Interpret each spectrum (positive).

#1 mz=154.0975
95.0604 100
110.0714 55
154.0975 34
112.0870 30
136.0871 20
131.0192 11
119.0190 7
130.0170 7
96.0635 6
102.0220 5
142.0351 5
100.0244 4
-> Tentative: N-Acetylhistamine (C7H11N3O, [M+H]+), [nH]1cnc(CCNC(C)=O)c1, or a close isomer. Eluted at 0.4 min.

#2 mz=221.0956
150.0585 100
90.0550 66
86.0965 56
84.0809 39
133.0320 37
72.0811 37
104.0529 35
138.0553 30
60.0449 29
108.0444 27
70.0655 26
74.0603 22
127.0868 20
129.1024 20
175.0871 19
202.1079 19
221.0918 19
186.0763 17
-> C8H17N2O3S+; most likely C8H16N2O3S as [M+H]+. No structure assigned. Likely class: Carboxylic acids and derivatives. Eluted at 0.5 min.
Possible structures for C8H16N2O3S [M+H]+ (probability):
- Alanyl-methionine, CSCCC(NC(=O)C(C)N)C(=O)O (0.30)
- other (0.70)

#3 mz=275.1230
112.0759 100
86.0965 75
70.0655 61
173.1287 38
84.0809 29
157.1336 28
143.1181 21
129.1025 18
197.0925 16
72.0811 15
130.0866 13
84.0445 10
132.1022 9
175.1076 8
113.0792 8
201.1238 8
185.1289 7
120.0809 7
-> C11H19N2O6+; most likely C11H18N2O6 as [M+H]+. No structure assigned. Eluted at 0.6 min.
Possible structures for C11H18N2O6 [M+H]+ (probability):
- CC(=O)NCCCC(NC(=O)CCC(=O)O)C(=O)O (in silico) (0.11)
- CC(=O)NC(CCCNC(=O)CCC(=O)O)C(=O)O (in silico) (0.06)
- other (0.83)

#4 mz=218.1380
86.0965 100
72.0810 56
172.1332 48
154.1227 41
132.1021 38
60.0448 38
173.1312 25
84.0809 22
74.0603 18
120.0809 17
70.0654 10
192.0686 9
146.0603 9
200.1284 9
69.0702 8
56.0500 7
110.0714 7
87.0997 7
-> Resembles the [M+H]+ spectrum of Ser-Ile (CCC(C)C(NC(=O)C(N)CO)C(=O)O, m/z 219.1339); the precursor differs by +CH -N. That gives C10H19NO4 ([M+H]+). Treat the relationship as a lead only. Eluted at 1.1 min.

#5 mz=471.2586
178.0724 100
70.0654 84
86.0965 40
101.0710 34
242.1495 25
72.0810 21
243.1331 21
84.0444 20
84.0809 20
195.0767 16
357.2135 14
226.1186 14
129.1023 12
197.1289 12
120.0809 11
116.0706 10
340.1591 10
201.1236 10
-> C20H35N6O7+; most likely C20H34N6O7 as [M+H]+. No structure assigned. Eluted at 1.5 min.
Possible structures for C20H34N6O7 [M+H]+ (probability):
- CC(C)CC(NC(=O)C(CCC(N)=O)NC(=O)C1CCCN1C(=O)C(N)CC(N)=O)C(=O)O (in silico) (0.09)
- CCC(C)C(NC(=O)C(CCC(N)=O)NC(=O)C1CCCN1C(=O)C(N)CC(N)=O)C(=O)O (in silico) (0.04)
- other (0.87)

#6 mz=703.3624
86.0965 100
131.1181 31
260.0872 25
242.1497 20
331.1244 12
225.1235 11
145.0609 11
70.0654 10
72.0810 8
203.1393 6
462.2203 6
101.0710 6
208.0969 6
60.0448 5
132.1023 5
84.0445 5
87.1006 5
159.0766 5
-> C29H51N8O12+; most likely C29H50N8O12 as [M+H]+. No structure assigned. Eluted at 2.0 min.

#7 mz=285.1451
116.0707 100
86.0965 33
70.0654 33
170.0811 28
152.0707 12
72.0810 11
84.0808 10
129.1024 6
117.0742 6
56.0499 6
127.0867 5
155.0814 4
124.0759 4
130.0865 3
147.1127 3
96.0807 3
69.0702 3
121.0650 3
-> C13H21N2O5+; most likely C13H20N2O5 as [M+H]+. No structure assigned. Eluted at 2.0 min.
Possible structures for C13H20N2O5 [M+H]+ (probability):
- CC=CC(=O)NC(C(=O)N1CCCC1C(=O)O)C(C)O (in silico) (0.12)
- other (0.88)

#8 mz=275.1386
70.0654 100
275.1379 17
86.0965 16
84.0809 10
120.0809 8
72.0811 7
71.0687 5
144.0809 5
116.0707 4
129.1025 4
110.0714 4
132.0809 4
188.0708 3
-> Composition C15H19N2O3+; not identified further. Eluted at 2.0 min.

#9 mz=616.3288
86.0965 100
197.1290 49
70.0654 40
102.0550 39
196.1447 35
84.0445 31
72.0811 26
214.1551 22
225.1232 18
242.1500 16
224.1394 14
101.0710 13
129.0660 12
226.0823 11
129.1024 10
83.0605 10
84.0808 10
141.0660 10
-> C26H46N7O10+; most likely C26H45N7O10 as [M+H]+. No structure assigned. Eluted at 2.2 min.

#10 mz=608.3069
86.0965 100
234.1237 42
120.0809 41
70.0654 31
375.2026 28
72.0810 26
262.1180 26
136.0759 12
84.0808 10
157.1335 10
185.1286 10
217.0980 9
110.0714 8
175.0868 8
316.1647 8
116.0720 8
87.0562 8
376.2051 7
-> C27H42N7O9+; most likely C27H41N7O9 as [M+H]+. No structure assigned. Likely class: Polypeptides. Eluted at 2.3 min.

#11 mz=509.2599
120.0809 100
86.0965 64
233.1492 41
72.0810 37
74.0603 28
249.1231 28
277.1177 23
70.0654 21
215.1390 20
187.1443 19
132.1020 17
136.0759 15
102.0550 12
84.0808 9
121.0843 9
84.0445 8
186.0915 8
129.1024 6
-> C24H37N4O8+; most likely C24H36N4O8 as [M+H]+. No structure assigned. Eluted at 2.4 min.

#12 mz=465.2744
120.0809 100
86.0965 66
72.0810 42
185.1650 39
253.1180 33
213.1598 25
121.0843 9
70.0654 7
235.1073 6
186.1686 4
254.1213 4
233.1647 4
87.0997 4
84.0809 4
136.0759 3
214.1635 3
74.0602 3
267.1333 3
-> C23H37N4O6+; most likely C23H36N4O6 as [M+H]+. No structure assigned. Eluted at 2.4 min.
Possible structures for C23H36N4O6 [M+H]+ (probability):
- CC(C)CC(NC(=O)C(N)C(C)C)C(=O)NC(Cc1ccccc1)C(=O)NC(CO)C(=O)O (in silico) (0.13)
- CCC(C)C(NC(=O)C(N)C(C)C)C(=O)NC(Cc1ccccc1)C(=O)NC(CO)C(=O)O (in silico) (0.05)
- other (0.82)

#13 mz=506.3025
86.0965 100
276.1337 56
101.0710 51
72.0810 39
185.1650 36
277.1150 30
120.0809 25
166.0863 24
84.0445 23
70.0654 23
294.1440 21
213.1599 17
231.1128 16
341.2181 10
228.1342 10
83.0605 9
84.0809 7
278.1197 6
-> C25H40N5O6+; most likely C25H39N5O6 as [M+H]+. No structure assigned. Likely class: Polypeptides. Eluted at 2.5 min.
Possible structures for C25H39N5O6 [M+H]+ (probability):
- CCC(C)C(N)C(=O)NC(C(=O)NC(CCC(N)=O)C(=O)NC(Cc1ccccc1)C(=O)O)C(C)C (in silico) (0.20)
- other (0.80)

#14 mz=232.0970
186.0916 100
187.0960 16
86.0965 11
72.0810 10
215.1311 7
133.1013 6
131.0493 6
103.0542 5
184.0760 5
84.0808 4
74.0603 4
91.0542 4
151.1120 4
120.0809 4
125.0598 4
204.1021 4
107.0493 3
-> Composition C13H14NO3+; not identified further. Eluted at 2.5 min.
Possible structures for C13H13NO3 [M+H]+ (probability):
- O=C(O)C(Cc1ccccc1)N1CC=CC1=O (in silico) (0.08)
- 2-(furan-2-ylamino)-3-phenylpropanoic acid, O=C(O)C(Cc1ccccc1)Nc1ccco1 (0.04)
- other (0.88)

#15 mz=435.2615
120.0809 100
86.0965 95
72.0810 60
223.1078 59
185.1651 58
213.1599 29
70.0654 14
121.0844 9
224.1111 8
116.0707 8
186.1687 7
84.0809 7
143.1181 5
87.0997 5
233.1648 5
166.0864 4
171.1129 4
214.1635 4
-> C22H35N4O5+; most likely C22H34N4O5 as [M+H]+. No structure assigned. Eluted at 2.5 min.
Possible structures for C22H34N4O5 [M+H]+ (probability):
- CC(C)CC(NC(=O)C(N)C(C)C)C(=O)NC(Cc1ccccc1)C(=O)NCC(=O)O (in silico) (0.12)
- CCC(C)C(NC(=O)C(N)C(C)C)C(=O)NC(Cc1ccccc1)C(=O)NCC(=O)O (in silico) (0.03)
- other (0.85)

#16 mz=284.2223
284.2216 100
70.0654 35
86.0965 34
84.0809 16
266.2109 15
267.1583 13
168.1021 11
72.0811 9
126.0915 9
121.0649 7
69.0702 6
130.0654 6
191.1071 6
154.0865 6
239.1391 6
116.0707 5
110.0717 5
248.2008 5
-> Composition C16H30NO3+; not identified further. Eluted at 2.6 min.

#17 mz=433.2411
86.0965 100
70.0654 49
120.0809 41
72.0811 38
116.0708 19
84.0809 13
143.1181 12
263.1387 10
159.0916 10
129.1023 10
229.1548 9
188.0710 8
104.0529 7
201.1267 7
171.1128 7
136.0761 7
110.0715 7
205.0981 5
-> Composition C22H33N4O5+; not identified further. Another ion of the same compound would help confirm this. Eluted at 2.7 min.

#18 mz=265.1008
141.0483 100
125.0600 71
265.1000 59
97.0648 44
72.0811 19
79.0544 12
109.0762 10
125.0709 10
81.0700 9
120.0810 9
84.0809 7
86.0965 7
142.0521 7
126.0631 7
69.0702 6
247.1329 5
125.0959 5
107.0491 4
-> Composition C13H17N2O2S+; not identified further. Eluted at 2.9 min.

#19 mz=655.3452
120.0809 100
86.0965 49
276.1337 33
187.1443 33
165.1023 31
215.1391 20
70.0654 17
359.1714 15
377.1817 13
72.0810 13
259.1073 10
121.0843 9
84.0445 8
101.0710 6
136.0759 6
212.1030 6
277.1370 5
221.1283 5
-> C33H47N6O8+; most likely C33H46N6O8 as [M+H]+. No structure assigned. Eluted at 3.0 min.

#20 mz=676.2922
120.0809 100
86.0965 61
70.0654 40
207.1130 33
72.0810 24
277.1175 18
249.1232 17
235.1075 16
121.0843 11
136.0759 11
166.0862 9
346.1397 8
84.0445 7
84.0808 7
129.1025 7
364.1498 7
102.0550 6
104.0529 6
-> C35H42N5O9+; most likely C35H41N5O9 as [M+H]+. No structure assigned. Eluted at 3.2 min.
Possible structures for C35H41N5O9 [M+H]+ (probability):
- NC(Cc1ccccc1)C(=O)NC(CCC(=O)O)C(=O)NC(CO)C(=O)NC(Cc1ccccc1)C(=O)NC(Cc1ccccc1)C(=O)O (in silico) (0.19)
- NC(CO)C(=O)NC(Cc1ccccc1)C(=O)NC(CCC(=O)O)C(=O)NC(Cc1ccccc1)C(=O)NC(Cc1ccccc1)C(=O)O (in silico) (0.03)
- other (0.78)

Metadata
Organism: Mus musculus
Instrument: Q-Exactive
Preparation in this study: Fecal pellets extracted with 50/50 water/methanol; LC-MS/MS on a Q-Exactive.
Run details: medium: high-fat diet; time: collection 1; treatment: room air control; extract: 50/50 water/methanol; genotype: LDLR knockout; dose: 8 weeks; cage: 4; latitude and longitude as deposited: 32.84 N, 117.26 W; setting: On counter; material: feces
Data set: Mouse Fecal Metabolites
